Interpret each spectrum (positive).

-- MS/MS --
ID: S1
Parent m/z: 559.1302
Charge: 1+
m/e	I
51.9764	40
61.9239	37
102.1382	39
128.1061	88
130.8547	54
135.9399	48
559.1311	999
No annotation. Observed at 21.1 min.

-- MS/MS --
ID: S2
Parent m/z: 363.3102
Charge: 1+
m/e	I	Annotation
57.0697	151	C4H9+
71.0853	248	C5H11+
85.1010	169	C6H13+
89.0595	999
99.0803	24
107.0699	107	C4H11O3+
107.0855	40
109.1006	35
133.0858	329
151.0960	65	C6H15O4+
177.1115	30
195.1218	49	C8H19O5+ loss of C12H24
212.9742	37
250.9885	25
C20H42O5, [M+H]+: 3,6,9,12-Tetraoxatetracosan-1-ol or an isomer (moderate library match). CCCCCCCCCCCCOCCOCCOCCOCCO Branching and double-bond position are not determined by this spectrum. Observed at 19.9 min.

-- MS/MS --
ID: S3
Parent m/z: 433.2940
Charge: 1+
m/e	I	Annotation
83.0489	163	C5H7O+
93.0695	79	C7H9+
95.0853	95	C7H11+
97.0643	81	C6H9O+
107.0850	87	C8H11+
119.0854	85	C9H11+
121.1008	85	C9H13+
125.0594	188	C7H9O2+
133.1010	83	C10H13+
135.1165	104	C10H15+
143.0701	999	C7H11O3+
161.1321	79	C12H17+
163.0388	89	C9H7O3+
217.0853	75	C13H13O3+
Ion formula C26H41O5+; adduct and structure open. (p = 1.00). Observed at 19.6 min.

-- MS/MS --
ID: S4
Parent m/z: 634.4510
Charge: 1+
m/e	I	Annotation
57.0694	78	C4H9+
71.0852	249	C5H11+
85.1004	167	C6H13+
87.0433	129	C4H7O2+
89.0594	999	C4H9O2+
121.0646	336	C8H9O+
133.0856	607	C6H13O3+
147.0802	222	C10H11O+
149.0950	94	C10H13O+
163.1106	77	C11H15O+
165.0907	186	C10H13O2+
247.2054	831	C17H27O+
273.2188	51
291.2313	423	C19H31O2+
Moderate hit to Nonoxynol-9, C(O)COCCOCCOCCOCCOCCOCCOCCOCCOc1ccc(CCCCCCCCC)cc1; C33H60O10 as [M+NH4]+. The formula is firmer than the structure. Belongs to Phenol ethers. Observed at 19.4 min.

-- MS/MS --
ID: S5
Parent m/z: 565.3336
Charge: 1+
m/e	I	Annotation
217.1199	21
253.1047	49	C11H18NaO5+
303.1930	133	C17H28NaO3+
304.1962	20
335.2192	999	C18H32NaO4+
336.2225	175
357.2037	26
443.2767	69	C25H40NaO5+ loss of C4H10O4
447.2350	48	C23H36NaO7+ loss of C6H14O2
475.3029	310	C26H44NaO6+ loss of C3H6O3
476.3062	83
533.3079	90	C28H46NaO8+ loss of CH4O
534.3110	26
565.3345	627	precursor
Likely formula C29H50O9 ([M+Na]+, ion C29H50NaO9+). (p = 0.98). Observed at 19.4 min.

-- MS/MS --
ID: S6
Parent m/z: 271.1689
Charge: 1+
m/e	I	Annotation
121.1008	37	C9H13+ loss of C9H10O2
149.0594	758	C9H9O2+ loss of C9H14
149.0956	69	C10H13O+ loss of C8H10O
159.1166	46	C12H15+ loss of C6H8O2
173.0956	42	C12H13O+ loss of C6H10O
187.1118	42	C13H15O+ loss of C5H8O
189.1273	40	C13H17O+ loss of C5H6O
211.1121	32	C15H15O+ loss of C3H8O
211.1474	48	C16H19+ loss of C2H4O2
213.1267	60	C15H17O+ loss of C3H6O
215.1062	64	C14H15O2+ loss of C4H8
229.1582	113	C16H21O+ loss of C2H2O
253.1595	37
271.1692	999	precursor
Ion formula C18H23O2+; adduct and structure open. (p = 0.98). Observed at 19.6 min.

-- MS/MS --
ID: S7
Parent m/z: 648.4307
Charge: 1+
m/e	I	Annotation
57.0696	52	C4H9+
59.0489	88	C3H7O+
87.0438	64	C4H7O2+
89.0594	53	C4H9O2+
117.0544	999	C5H9O3+
121.0646	109	C8H9O+
133.0858	32
135.0797	21
147.0803	117	C10H11O+
149.0959	38
161.0807	65	C7H13O4+
165.0910	70	C10H13O2+
233.1897	318	C16H25O+
277.2157	208	C18H29O2+
Likely formula C33H58O11 ([M+NH4]+, ion C33H62NO11+). Likely class: Benzene and substituted derivatives. (p = 1.00). Observed at 19.5 min.
Possible structures for C33H58O11 [M+NH4]+ (probability): COC(=O)COCCOCCOCCOCCOCCOCCOCCOCCOc1ccc(C(C)(C)CC(C)(C)C)cc1 (in silico), p=19%; CCCCCCCCc1ccc(OCCOCCOCCOCCOCCOCCOCCOCCOCC(=O)OC)cc1, p=4%; not listed, p=77%

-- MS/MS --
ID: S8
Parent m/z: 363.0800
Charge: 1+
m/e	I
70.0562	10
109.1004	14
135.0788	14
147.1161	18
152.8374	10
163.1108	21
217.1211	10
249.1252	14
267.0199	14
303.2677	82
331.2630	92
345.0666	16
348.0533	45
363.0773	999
No confident match or formula. Observed at 21.3 min.

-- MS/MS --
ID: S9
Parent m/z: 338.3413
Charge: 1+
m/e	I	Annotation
69.0696	515	C5H9+
81.0696	356	C6H9+
83.0853	802	C6H11+
95.0853	442	C7H11+
97.1009	999	C7H13+
100.0754	364	C5H10NO+
109.1009	399	C8H13+
111.1166	494	C8H15+
114.0910	452	C6H12NO+
121.1010	448	C9H13+
135.1168	621	C10H15+
149.1324	500	C11H17+ loss of C11H27NO
303.3050	460	C22H39+ loss of H2O + NH3
338.3417	523	precursor
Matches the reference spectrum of FA 22:1 amide: C22H43NO, ion [M+H]+. Compound class: fatty acid amide. Observed at 21.3 min.

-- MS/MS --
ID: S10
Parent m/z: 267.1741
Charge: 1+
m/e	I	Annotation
147.0438	66
155.0853	320	C12H11+ loss of C7H12O
183.1166	49	C14H15+ loss of C5H8O
197.1323	105	C15H17+ loss of C4H6O
207.1166	204	C16H15+ loss of C3H8O
211.1114	48	C15H15O+ loss of C4H8
224.1194	193	C16H16O+•
225.1271	999	C16H17O+ loss of C3H6
238.0986	47
249.1276	59
249.1640	42	C19H21+ loss of H2O
252.1145	80
252.1514	38
267.1742	504	precursor
Ion formula C19H23O+; adduct and structure open. (p = 1.00). Observed at 19.4 min.

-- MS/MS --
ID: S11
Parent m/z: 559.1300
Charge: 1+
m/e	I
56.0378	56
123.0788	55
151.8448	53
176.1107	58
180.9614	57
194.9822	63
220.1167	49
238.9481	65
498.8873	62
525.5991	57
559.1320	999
Unassigned. Observed at 21.1 min.

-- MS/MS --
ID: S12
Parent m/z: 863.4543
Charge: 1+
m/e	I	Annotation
365.1578	34	C19H25O7+
393.1519	66	C18H26NaO8+
393.2410	29	C26H33O3+
395.2185	130	C23H32NaO4+
521.2860	76	C30H42NaO6+
691.4147	36	C40H60NaO8+ loss of C7H8O5
693.3998	177	C41H57O9+ loss of C6H11NaO4
694.3973	99
735.4055	62	C41H60NaO10+ loss of C6H8O3
736.4125	43	C41H61NaO10+•
737.3864	389
738.3898	204
819.4565	30
863.4547	999	precursor
Likely formula C47H68O13 ([M+Na]+, ion C47H68NaO13+). Another ion of the same compound would help confirm this. (p = 0.92). Observed at 21.0 min.

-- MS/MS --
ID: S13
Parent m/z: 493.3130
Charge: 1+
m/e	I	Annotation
217.1196	17
303.1928	120	C17H28NaO3+ loss of C9H18O4
335.2189	999	C18H32NaO4+ loss of C8H14O3
336.2219	43
375.2139	35
391.2826	24
419.2765	28
461.2870	94	C25H42NaO6+ loss of CH4O
493.3132	800	precursor
Likely formula C26H46O7 ([M+Na]+, ion C26H46NaO7+). (p = 0.98). Observed at 19.7 min.

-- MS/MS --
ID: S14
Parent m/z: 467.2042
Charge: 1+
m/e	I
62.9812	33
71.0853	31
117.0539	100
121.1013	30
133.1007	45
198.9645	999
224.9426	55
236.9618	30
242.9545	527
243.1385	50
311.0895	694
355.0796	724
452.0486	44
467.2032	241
Unassigned. Observed at 20.6 min.

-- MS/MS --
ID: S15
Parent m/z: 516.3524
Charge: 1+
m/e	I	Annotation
57.0697	50	C4H9+
59.0490	80	C3H7O+
87.0438	46	C4H7O2+
89.0595	32
117.0545	999	C5H9O3+
121.0647	142	C8H9O+
135.0804	31
147.0804	76	C10H11O+
161.0808	57	C7H13O4+
165.0911	109	C10H13O2+
233.1901	244	C16H25O+
277.2163	184	C18H29O2+
339.1933	36
429.2250	46
Likely formula C27H46O8 ([M+NH4]+, ion C27H50NO8+). Likely class: Benzene and substituted derivatives. (p = 0.98). Observed at 19.7 min.
Possible structures for C27H46O8 [M+NH4]+ (probability): COC(=O)COCCOCCOCCOCCOCCOc1ccc(C(C)(C)CC(C)(C)C)cc1 (in silico), p=23%; not listed, p=77%

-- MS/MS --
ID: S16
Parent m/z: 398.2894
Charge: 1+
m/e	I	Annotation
57.0696	48	C4H9+
59.0489	79	C3H7O+
71.0852	213	C5H11+
85.1009	197	C6H13+
117.0544	999	C5H9O3+
121.0646	96	C8H9O+
121.1008	23
133.0646	87	C9H9O+
135.0803	59	C9H11O+
149.0960	157	C10H13O+
165.0902	28
177.0908	63	C11H13O2+
247.2062	47	C17H27O+ loss of C5H13NO4
255.1226	31
Likely formula C22H36O5 ([M+NH4]+, ion C22H40NO5+). (p = 0.96). Observed at 20.4 min.

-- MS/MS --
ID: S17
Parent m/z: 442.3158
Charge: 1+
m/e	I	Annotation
57.0697	21
59.0489	73	C3H7O+
71.0853	124	C5H11+
85.1010	108	C6H13+
87.0438	86	C4H7O2+
117.0545	999	C5H9O3+
121.0646	138	C8H9O+
135.0803	50	C9H11O+
147.0807	31
149.0960	26
161.0809	21
165.0909	90	C10H13O2+
247.2055	134	C17H27O+ loss of C7H17NO5
291.2318	54	C19H31O2+ loss of C5H13NO4
Ion formula C24H44NO6+; adduct and structure open. Likely class: Phenol ethers. (p = 1.00). Observed at 20.4 min.

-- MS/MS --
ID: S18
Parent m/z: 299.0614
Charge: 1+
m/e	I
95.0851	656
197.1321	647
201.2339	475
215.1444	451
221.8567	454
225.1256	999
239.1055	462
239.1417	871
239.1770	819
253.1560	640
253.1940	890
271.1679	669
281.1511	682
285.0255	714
No confident match or formula. Observed at 20.3 min.

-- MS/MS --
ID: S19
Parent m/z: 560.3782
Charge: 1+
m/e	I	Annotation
57.0697	55	C4H9+
59.0489	64	C3H7O+
87.0438	57	C4H7O2+
89.0595	32
117.0544	999	C5H9O3+
118.0578	32
121.0647	129	C8H9O+
135.0803	27
147.0804	87	C10H11O+
161.0807	53	C7H13O4+
165.0909	92	C10H13O2+
233.1899	258	C16H25O+
234.1934	28
277.2161	175	C18H29O2+
Likely formula C29H50O9 ([M+NH4]+, ion C29H54NO9+). Likely class: Benzene and substituted derivatives. (p = 0.98). Observed at 19.6 min.
Possible structures for C29H50O9 [M+NH4]+ (probability): COC(=O)COCCOCCOCCOCCOCCOCCOc1ccc(C(C)(C)CC(C)(C)C)cc1 (in silico), p=22%; CCCCCCCCc1ccc(OCCOCCOCCOCCOCCOCCOCC(=O)OC)cc1, p=4%; not listed, p=74%

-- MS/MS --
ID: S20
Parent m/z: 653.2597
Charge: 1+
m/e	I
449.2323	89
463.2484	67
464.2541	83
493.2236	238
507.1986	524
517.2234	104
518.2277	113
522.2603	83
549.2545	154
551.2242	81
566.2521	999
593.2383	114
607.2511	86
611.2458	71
No confident match or formula. Observed at 20.5 min.

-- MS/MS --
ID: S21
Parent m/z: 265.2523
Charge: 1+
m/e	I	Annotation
69.0697	170	C5H9+ loss of C13H24O
81.0694	180	C6H9+ loss of C12H24O
83.0853	272	C6H11+ loss of C12H22O
95.0852	304	C7H11+ loss of C11H22O
97.1008	335	C7H13+ loss of C11H20O
109.1007	163	C8H13+ loss of C10H20O
111.1167	155	C8H15+ loss of C10H18O
121.1010	139	C9H13+ loss of C9H20O
122.0711	139
135.1160	180	C10H15+ loss of C8H18O
149.1325	179	C11H17+ loss of C7H16O
163.1475	108	C12H19+ loss of C6H14O
247.2415	219	C18H31+ loss of H2O
265.2519	999	precursor
Ion formula C18H33O+; adduct and structure open. Likely class: Fatty Acyls. (p = 1.00). Observed at 20.7 min.

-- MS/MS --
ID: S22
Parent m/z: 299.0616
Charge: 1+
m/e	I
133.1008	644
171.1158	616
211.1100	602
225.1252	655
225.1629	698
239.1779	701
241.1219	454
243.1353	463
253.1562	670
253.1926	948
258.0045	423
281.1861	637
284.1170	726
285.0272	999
Unassigned. Observed at 20.3 min.

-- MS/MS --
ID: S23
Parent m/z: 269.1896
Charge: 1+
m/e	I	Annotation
95.0852	78	C7H11+ loss of C12H14O
121.0647	11	C8H9O+ loss of C11H16
145.0653	12	C10H9O+ loss of C9H16
161.0960	21	C11H13O+ loss of C8H12
171.0803	20	C12H11O+ loss of C7H14
175.1114	70	C12H15O+ loss of C7H10
185.1329	11	C14H17+ loss of C5H8O
187.1116	14	C13H15O+ loss of C6H10
195.1161	14	C15H15+ loss of C4H10O
209.1331	14
213.1270	65	C15H17O+ loss of C4H8
227.1430	47	C16H19O+ loss of C3H6
251.1787	16	C19H23+ loss of H2O
269.1897	999	precursor
Ion formula C19H25O+; adduct and structure open. (p = 1.00). Observed at 19.7 min.

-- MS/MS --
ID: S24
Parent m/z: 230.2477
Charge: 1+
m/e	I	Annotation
72.0805	28
128.1434	999	C8H18N+ loss of C6H14O
132.1384	87	C7H18NO+ loss of C7H14
170.1905	85	C11H24N+ loss of C3H8O
215.0856	11
230.2480	76	precursor
Ion formula C14H32NO+; adduct and structure open. (p = 0.99). Observed at 21.7 min.

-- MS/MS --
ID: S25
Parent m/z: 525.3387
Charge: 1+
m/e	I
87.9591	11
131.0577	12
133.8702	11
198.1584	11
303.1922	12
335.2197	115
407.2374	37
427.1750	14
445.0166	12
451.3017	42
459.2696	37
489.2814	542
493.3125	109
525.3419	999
No annotation. Observed at 20.1 min.

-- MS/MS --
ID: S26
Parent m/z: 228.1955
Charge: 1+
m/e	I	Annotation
67.0539	151	C5H7+ loss of C8H19NO2
81.0695	305	C6H9+ loss of C7H17NO2
83.0853	297	C6H11+ loss of C7H15NO2
95.0853	999	C7H11+ loss of C6H15NO2
97.1009	290	C7H13+ loss of C6H13NO2
100.1114	104	C6H14N+ loss of C7H12O2
101.1148	111
109.1010	672	C8H13+ loss of C5H13NO2
119.0848	133	C9H11+ loss of C4H15NO2
123.1168	160	C9H15+ loss of C4H11NO2
133.1011	188	C10H13+ loss of C3H13NO2
175.1482	468	C13H19+ loss of 2 H2O + NH3
193.1585	191	C13H21O+ loss of H2O + NH3
210.1851	655	C13H24NO+ loss of H2O
Ion formula C13H26NO2+; adduct and structure open. (p = 1.00). Observed at 21.2 min.

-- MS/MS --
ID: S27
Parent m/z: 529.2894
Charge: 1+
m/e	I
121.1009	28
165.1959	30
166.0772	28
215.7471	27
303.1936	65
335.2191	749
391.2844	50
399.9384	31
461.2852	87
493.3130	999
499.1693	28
Not annotated. Observed at 20.8 min.

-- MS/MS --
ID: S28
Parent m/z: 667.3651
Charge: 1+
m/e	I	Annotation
97.1009	73	C7H13+
107.0852	50	C8H11+
125.0958	214	C8H13O+
135.0805	43	C9H11O+
153.0906	47	C9H13O2+
157.1222	34
171.1020	21
203.1276	165	C10H19O4+
225.1095	331	C10H18NaO4+
265.1406	71	C13H22NaO4+
443.2639	69	C23H39O8+
465.2452	999	C23H38NaO8+
466.2485	159
667.3684	57	precursor
Likely formula C33H56O12 ([M+Na]+, ion C33H56NaO12+). (p = 0.98). Observed at 20.4 min.
Possible structures for C33H56O12 [M+Na]+ (probability): COC(=O)CCCCCCCC(=O)OCC(COC(=O)CCCCCCCC(=O)OC)OC(=O)CCCCCCCC(=O)OC (in silico), p=20%; not listed, p=80%

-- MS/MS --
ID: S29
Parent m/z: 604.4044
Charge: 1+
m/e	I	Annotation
57.0696	44	C4H9+
59.0489	80	C3H7O+
87.0438	59	C4H7O2+
89.0594	35
117.0544	999	C5H9O3+
121.0647	112	C8H9O+
133.0853	30
147.0802	86	C10H11O+
149.0963	30
161.0806	50	C7H13O4+
165.0911	73	C10H13O2+
209.1161	20
233.1899	290	C16H25O+
277.2160	202	C18H29O2+
Likely formula C31H54O10 ([M+NH4]+, ion C31H58NO10+). Likely class: Benzene and substituted derivatives. (p = 1.00). Observed at 19.6 min.
Possible structures for C31H54O10 [M+NH4]+ (probability): COC(=O)COCCOCCOCCOCCOCCOCCOCCOc1ccc(C(C)(C)CC(C)(C)C)cc1 (in silico), p=17%; CCCCCCCCc1ccc(OCCOCCOCCOCCOCCOCCOCCOCC(=O)OC)cc1, p=10%; not listed, p=73%

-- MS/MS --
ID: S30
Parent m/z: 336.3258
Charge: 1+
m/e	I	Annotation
69.0696	352	C5H9+
81.0696	490	C6H9+
83.0852	451	C6H11+
95.0852	774	C7H11+
97.1008	584	C7H13+
109.1010	563	C8H13+
111.1164	299	C8H15+
121.1010	367	C9H13+
123.1166	439	C9H15+
135.1166	352	C10H15+
252.0499	310
301.2889	573	C22H37+ loss of H2O + NH3
319.2996	999	C22H39O+ loss of NH3
336.3248	286	precursor
Likely formula C22H41NO ([M+H]+, ion C22H42NO+). (p = 0.94). Observed at 21.6 min.

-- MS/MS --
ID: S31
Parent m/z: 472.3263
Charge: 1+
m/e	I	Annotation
57.0697	49	C4H9+
59.0490	67	C3H7O+
87.0439	37
117.0545	999	C5H9O3+
121.0647	182	C8H9O+
135.0805	41	C9H11O+
147.0806	60	C10H11O+
149.0961	25
161.0809	46	C7H13O4+
165.0911	98	C10H13O2+
197.1173	29
209.1175	35
233.1901	206	C16H25O+
277.2161	117	C18H29O2+ loss of C7H17NO5
Ion formula C25H46NO7+; adduct and structure open. Likely class: Benzene and substituted derivatives. (p = 1.00). Observed at 19.8 min.

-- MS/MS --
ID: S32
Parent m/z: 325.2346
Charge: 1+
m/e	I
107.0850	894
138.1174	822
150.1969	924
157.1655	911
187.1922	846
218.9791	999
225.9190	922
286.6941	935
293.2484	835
No annotation. Observed at 20.9 min.

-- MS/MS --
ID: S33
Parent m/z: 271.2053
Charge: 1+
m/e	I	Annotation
109.1007	25	C8H13+ loss of C11H14O
159.1163	20	C12H15+ loss of C7H12O
173.0958	24	C12H13O+ loss of C7H14
187.1115	438	C13H15O+ loss of C6H12
189.1265	19	C13H17O+ loss of C6H10
197.1322	21	C15H17+ loss of C4H10O
201.1269	28	C14H17O+ loss of C5H10
211.1482	19	C16H19+ loss of C3H8O
215.1424	93	C15H19O+ loss of C4H8
229.1580	49	C16H21O+ loss of C3H6
243.1744	25	C17H23O+ loss of C2H4
243.2099	21	C18H27+ loss of CO
253.1936	27
271.2054	999	precursor
Ion formula C19H27O+; adduct and structure open. (p = 1.00). Observed at 20.0 min.

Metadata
Source given for the study: environmental samples
Mass spectrometer: Q Exactive
Preparation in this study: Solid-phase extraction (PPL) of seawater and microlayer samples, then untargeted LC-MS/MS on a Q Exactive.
Extract: solid-phase extraction (PPL)
Material: dissolved organic matter
Setting: seaspray mesocosm
Dataset: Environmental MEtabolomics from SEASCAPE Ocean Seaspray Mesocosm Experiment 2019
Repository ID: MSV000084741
